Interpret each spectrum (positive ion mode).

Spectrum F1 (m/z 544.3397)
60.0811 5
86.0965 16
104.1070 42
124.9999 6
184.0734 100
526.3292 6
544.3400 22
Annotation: Level 3: LPC 20:4 | C28H50NO7P | [M+H]+. tR 16.5 min.
Peak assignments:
- m/z 544.3400 C28H51NO7P+ (precursor)
- m/z 526.3292 C28H49NO6P+ (H2O lost)
- m/z 184.0734 C5H15NO4P+
- m/z 124.9999 C2H6O4P+
- m/z 104.1070 C5H14NO+
- m/z 86.0965 C5H12N+
- m/z 60.0811 C3H10N+

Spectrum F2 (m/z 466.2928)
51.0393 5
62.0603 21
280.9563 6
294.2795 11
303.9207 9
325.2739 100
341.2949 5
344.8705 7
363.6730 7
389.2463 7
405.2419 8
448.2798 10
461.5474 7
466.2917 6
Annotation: lysophosphatidylethanolamine; LPE 17:1; C22H44NO7P; [M+H]+. The chain is known only by its carbons and double bonds. tR 16.6 min.
Peak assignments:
- m/z 466.2917 C22H45NO7P+ (precursor)
- m/z 389.2463 C20H38O5P+ (C2H7NO2 lost)
- m/z 325.2739 C20H37O3+ (C2H8NO4P lost)
- m/z 294.2795 C19H36NO+ (C3H9O6P lost)
- m/z 62.0603 C2H8NO+

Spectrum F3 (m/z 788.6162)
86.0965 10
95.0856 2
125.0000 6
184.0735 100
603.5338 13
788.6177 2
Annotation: PC 36:1, C44H86NO8P, [M+H]+; phosphatidylcholine by its class-specific fragments. Sum composition; the individual chains are not resolved. tR 16.6 min.
Peak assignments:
- m/z 788.6177 C44H87NO8P+ (precursor)
- m/z 603.5338 C39H71O4+ (C5H16NO4P lost)
- m/z 184.0735 C5H15NO4P+
- m/z 125.0000 C2H6O4P+
- m/z 86.0965 C5H12N+

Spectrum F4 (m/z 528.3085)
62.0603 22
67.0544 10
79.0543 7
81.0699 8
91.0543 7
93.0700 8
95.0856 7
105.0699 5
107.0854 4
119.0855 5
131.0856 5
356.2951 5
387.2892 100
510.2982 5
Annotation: Lipid: LPE 22:5 (C27H46NO7P, [M+H]+). tR 16.6 min.
Peak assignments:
- m/z 510.2982 C27H45NO6P+ (H2O lost)
- m/z 387.2892 C25H39O3+ (C2H8NO4P lost)
- m/z 356.2951 C24H38NO+ (C3H9O6P lost)
- m/z 131.0856 C10H11+
- m/z 119.0855 C9H11+
- m/z 107.0854 C8H11+
- m/z 105.0699 C8H9+
- m/z 95.0856 C7H11+
- m/z 93.0700 C7H9+
- m/z 91.0543 C7H7+
- m/z 81.0699 C6H9+
- m/z 79.0543 C6H7+
- m/z 67.0544 C5H7+
- m/z 62.0603 C2H8NO+

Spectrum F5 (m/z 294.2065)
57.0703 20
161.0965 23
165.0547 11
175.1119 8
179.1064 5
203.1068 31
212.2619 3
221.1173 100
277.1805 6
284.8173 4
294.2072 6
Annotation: Ion formula C17H28NO3+; adduct and structure open. Estimated probability 1.00. tR 16.6 min.
Peak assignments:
- m/z 294.2072 C17H28NO3+ (precursor)
- m/z 277.1805 C17H25O3+ (NH3 lost)
- m/z 221.1173 C13H17O3+ (C4H11N lost)
- m/z 179.1064 C11H15O2+ (C6H13NO lost)
- m/z 175.1119 C12H15O+ (C5H13NO2 lost)
- m/z 165.0547 C9H9O3+ (C8H19N lost)
- m/z 161.0965 C11H13O+ (C6H15NO2 lost)
- m/z 57.0703 C4H9+

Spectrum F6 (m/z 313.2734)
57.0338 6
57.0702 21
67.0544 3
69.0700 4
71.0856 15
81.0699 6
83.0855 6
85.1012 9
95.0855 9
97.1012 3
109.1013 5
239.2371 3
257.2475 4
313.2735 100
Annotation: Ion formula C19H37O3+; adduct and structure open. Likely class: Glycerolipids. Estimated probability 1.00. tR 16.6 min.
Peak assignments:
- m/z 313.2735 C19H37O3+ (precursor)
- m/z 257.2475 C16H33O2+ (C3H4O lost)
- m/z 239.2371 C16H31O+ (C3H6O2 lost)
- m/z 109.1013 C8H13+
- m/z 97.1012 C7H13+
- m/z 95.0855 C7H11+
- m/z 85.1012 C6H13+
- m/z 83.0855 C6H11+
- m/z 81.0699 C6H9+
- m/z 71.0856 C5H11+
- m/z 69.0700 C5H9+
- m/z 67.0544 C5H7+
- m/z 57.0702 C4H9+
- m/z 57.0338 C3H5O+

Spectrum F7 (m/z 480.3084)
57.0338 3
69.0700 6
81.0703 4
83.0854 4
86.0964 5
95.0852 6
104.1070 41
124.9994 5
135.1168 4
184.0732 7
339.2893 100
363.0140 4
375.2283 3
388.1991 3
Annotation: Ion formula C23H47NO7P+; adduct and structure open. Likely class: Glycerophospholipids. Estimated probability 1.00. tR 16.6 min.
Peak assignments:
- m/z 339.2893 C21H39O3+ (C2H8NO4P lost)
- m/z 184.0732 C5H15NO4P+
- m/z 135.1168 C10H15+
- m/z 124.9994 C2H6O4P+
- m/z 104.1070 C5H14NO+
- m/z 95.0852 C7H11+
- m/z 86.0964 C5H12N+
- m/z 83.0854 C6H11+
- m/z 69.0700 C5H9+

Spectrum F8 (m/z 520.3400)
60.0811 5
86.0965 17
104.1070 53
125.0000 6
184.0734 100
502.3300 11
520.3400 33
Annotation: [M+H]+ of LPC 18:2, C26H50NO7P (rule-based lipid annotation). tR 16.6 min.
Peak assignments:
- m/z 520.3400 C26H51NO7P+ (precursor)
- m/z 502.3300 C26H49NO6P+ (H2O lost)
- m/z 184.0734 C5H15NO4P+
- m/z 125.0000 C2H6O4P+
- m/z 104.1070 C5H14NO+
- m/z 86.0965 C5H12N+
- m/z 60.0811 C3H10N+

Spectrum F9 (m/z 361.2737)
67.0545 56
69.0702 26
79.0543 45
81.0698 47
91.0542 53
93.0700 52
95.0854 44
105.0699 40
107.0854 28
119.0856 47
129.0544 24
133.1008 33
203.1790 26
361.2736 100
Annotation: Ion formula C23H37O3+; adduct and structure open. Estimated probability 1.00. tR 16.8 min.
Peak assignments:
- m/z 361.2736 C23H37O3+ (precursor)
- m/z 203.1790 C15H23+ (C8H14O3 lost)
- m/z 133.1008 C10H13+
- m/z 129.0544 C6H9O3+
- m/z 119.0856 C9H11+
- m/z 107.0854 C8H11+
- m/z 105.0699 C8H9+
- m/z 95.0854 C7H11+
- m/z 93.0700 C7H9+
- m/z 91.0542 C7H7+
- m/z 81.0698 C6H9+
- m/z 79.0543 C6H7+
- m/z 69.0702 C5H9+
- m/z 67.0545 C5H7+

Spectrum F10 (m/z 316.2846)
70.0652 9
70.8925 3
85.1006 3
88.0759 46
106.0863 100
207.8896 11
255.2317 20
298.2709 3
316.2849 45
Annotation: C18H38NO3+; most likely C18H37NO3 as [M+H]+. No structure assigned. Estimated probability 1.00. tR 16.8 min.
Ranked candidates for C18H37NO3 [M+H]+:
- N,N-bis(2-hydroxyethyl)tetradecanamide, CCCCCCCCCCCCCC(=O)N(CCO)CCO, p=0.51
- none of these, p=0.49
Peak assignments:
- m/z 316.2849 C18H38NO3+ (precursor)
- m/z 255.2317 C16H31O2+ (C2H7NO lost)
- m/z 106.0863 C4H12NO2+
- m/z 88.0759 C4H10NO+
- m/z 70.0652 C4H8N+

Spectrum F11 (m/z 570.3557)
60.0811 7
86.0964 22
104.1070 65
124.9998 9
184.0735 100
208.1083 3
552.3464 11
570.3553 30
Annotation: Lipid: LPC 22:5 (C30H52NO7P, [M+H]+). Double-bond position and branching are not determined. tR 16.8 min.
Peak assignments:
- m/z 570.3553 C30H53NO7P+ (precursor)
- m/z 552.3464 C30H51NO6P+ (H2O lost)
- m/z 184.0735 C5H15NO4P+
- m/z 124.9998 C2H6O4P+
- m/z 104.1070 C5H14NO+
- m/z 86.0964 C5H12N+
- m/z 60.0811 C3H10N+

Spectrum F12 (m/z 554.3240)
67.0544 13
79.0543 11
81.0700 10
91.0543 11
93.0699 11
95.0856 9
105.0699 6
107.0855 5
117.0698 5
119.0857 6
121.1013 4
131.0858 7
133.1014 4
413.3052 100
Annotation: Level 3: LPE 24:6 | C29H48NO7P | [M+H]+. tR 16.9 min.
Peak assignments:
- m/z 413.3052 C27H41O3+ (C2H8NO4P lost)
- m/z 133.1014 C10H13+
- m/z 131.0858 C10H11+
- m/z 121.1013 C9H13+
- m/z 119.0857 C9H11+
- m/z 117.0698 C9H9+
- m/z 107.0855 C8H11+
- m/z 105.0699 C8H9+
- m/z 95.0856 C7H11+
- m/z 93.0699 C7H9+
- m/z 91.0543 C7H7+
- m/z 81.0700 C6H9+
- m/z 79.0543 C6H7+
- m/z 67.0544 C5H7+

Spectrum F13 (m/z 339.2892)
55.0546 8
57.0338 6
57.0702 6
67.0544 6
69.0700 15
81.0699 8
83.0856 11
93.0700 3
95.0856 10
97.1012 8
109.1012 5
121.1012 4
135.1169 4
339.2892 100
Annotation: Ion formula C21H39O3+; adduct and structure open. Estimated probability 1.00. tR 16.9 min.
Peak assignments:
- m/z 339.2892 C21H39O3+ (precursor)
- m/z 135.1169 C10H15+
- m/z 121.1012 C9H13+
- m/z 109.1012 C8H13+
- m/z 97.1012 C7H13+
- m/z 95.0856 C7H11+
- m/z 93.0700 C7H9+
- m/z 83.0856 C6H11+
- m/z 81.0699 C6H9+
- m/z 69.0700 C5H9+
- m/z 67.0544 C5H7+
- m/z 57.0702 C4H9+
- m/z 57.0338 C3H5O+
- m/z 55.0546 C4H7+

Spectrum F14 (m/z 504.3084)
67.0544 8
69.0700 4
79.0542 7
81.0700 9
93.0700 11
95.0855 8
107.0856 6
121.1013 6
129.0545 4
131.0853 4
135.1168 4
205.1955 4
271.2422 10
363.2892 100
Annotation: Level 3: LPE 20:3 | C25H46NO7P | [M+H]+. tR 16.9 min.
Peak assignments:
- m/z 363.2892 C23H39O3+ (C2H8NO4P lost)
- m/z 271.2422 C20H31+
- m/z 205.1955 C15H25+
- m/z 135.1168 C10H15+
- m/z 129.0545 C6H9O3+
- m/z 121.1013 C9H13+
- m/z 107.0856 C8H11+
- m/z 95.0855 C7H11+
- m/z 93.0700 C7H9+
- m/z 81.0700 C6H9+
- m/z 79.0542 C6H7+
- m/z 69.0700 C5H9+
- m/z 67.0544 C5H7+

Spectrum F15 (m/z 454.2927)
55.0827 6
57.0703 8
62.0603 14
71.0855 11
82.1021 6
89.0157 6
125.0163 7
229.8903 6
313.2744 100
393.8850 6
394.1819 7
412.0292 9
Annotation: Fragments are those of a lysophosphatidylethanolamine. Mass fits LPE 16:0, C21H44NO7P, as [M+H]+. The spectrum gives chain length, not branching or attachment site. tR 16.9 min.
Peak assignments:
- m/z 313.2744 C19H37O3+ (C2H8NO4P lost)
- m/z 71.0855 C5H11+
- m/z 62.0603 C2H8NO+
- m/z 57.0703 C4H9+

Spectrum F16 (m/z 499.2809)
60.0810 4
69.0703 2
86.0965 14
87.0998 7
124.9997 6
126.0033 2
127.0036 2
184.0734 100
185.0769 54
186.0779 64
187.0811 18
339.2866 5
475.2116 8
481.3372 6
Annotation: Unassigned. tR 16.9 min.

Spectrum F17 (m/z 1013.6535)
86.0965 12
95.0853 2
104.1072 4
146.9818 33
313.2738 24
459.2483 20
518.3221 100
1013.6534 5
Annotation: Ion formula C48H100N2NaO14P2+; adduct and structure open. Estimated probability 0.99. tR 17.0 min.
Peak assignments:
- m/z 1013.6534 C48H100N2NaO14P2+ (precursor)
- m/z 518.3221 C24H50NNaO7P+
- m/z 146.9818 C2H5NaO4P+
- m/z 86.0965 C5H12N+

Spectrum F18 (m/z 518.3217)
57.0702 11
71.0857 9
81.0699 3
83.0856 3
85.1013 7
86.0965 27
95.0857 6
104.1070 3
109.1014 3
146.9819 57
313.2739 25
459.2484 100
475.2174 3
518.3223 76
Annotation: Ion formula C24H50NNaO7P+; adduct and structure open. May be an in-source fragment. Estimated probability 1.00. tR 17.0 min.
Peak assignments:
- m/z 518.3223 C24H50NNaO7P+ (precursor)
- m/z 459.2484 C21H41NaO7P+ (C3H9N lost)
- m/z 313.2739 C19H37O3+
- m/z 146.9819 C2H5NaO4P+
- m/z 95.0857 C7H11+
- m/z 86.0965 C5H12N+
- m/z 85.1013 C6H13+
- m/z 71.0857 C5H11+
- m/z 57.0702 C4H9+

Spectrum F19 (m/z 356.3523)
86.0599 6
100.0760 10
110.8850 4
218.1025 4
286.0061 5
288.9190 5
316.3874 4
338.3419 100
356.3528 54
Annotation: C22H46NO2+; most likely C22H45NO2 as [M+H]+. No structure assigned. Estimated probability 0.98. tR 17.0 min.
Peak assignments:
- m/z 356.3528 C22H46NO2+ (precursor)
- m/z 338.3419 C22H44NO+ (H2O lost)
- m/z 100.0760 C5H10NO+
- m/z 86.0599 C4H8NO+

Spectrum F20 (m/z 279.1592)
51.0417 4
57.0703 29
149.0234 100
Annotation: C16H23O4+; most likely C16H22O4 as [M+H]+. No structure assigned. Estimated probability 0.93. tR 17.0 min.
Ranked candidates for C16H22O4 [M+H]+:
- Dibutyl phthalate, CCCCOC(=O)c1ccccc1C(=O)OCCCC, p=0.44
- Diisobutyl phthalate, CC(C)COC(=O)c1ccccc1C(=O)OCC(C)C, p=0.11
- Octyl hydrogen phthalate, CCCCCCCCOC(=O)c1ccccc1C(=O)O, p=0.06
- Butyl isobutyl phthalate, CCCCOC(=O)c1ccccc1C(=O)OCC(C)C, p=0.03
- none of these, p=0.36
Peak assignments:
- m/z 149.0234 C8H5O3+ (C8H18O lost)
- m/z 57.0703 C4H9+

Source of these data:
Mass spectrometer: Q Exactive HF
Preparation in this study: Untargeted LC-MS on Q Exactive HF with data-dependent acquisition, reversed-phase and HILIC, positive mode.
This injection: run type: pooled QC; method: reversed-phase LC, positive mode, DDA
Project: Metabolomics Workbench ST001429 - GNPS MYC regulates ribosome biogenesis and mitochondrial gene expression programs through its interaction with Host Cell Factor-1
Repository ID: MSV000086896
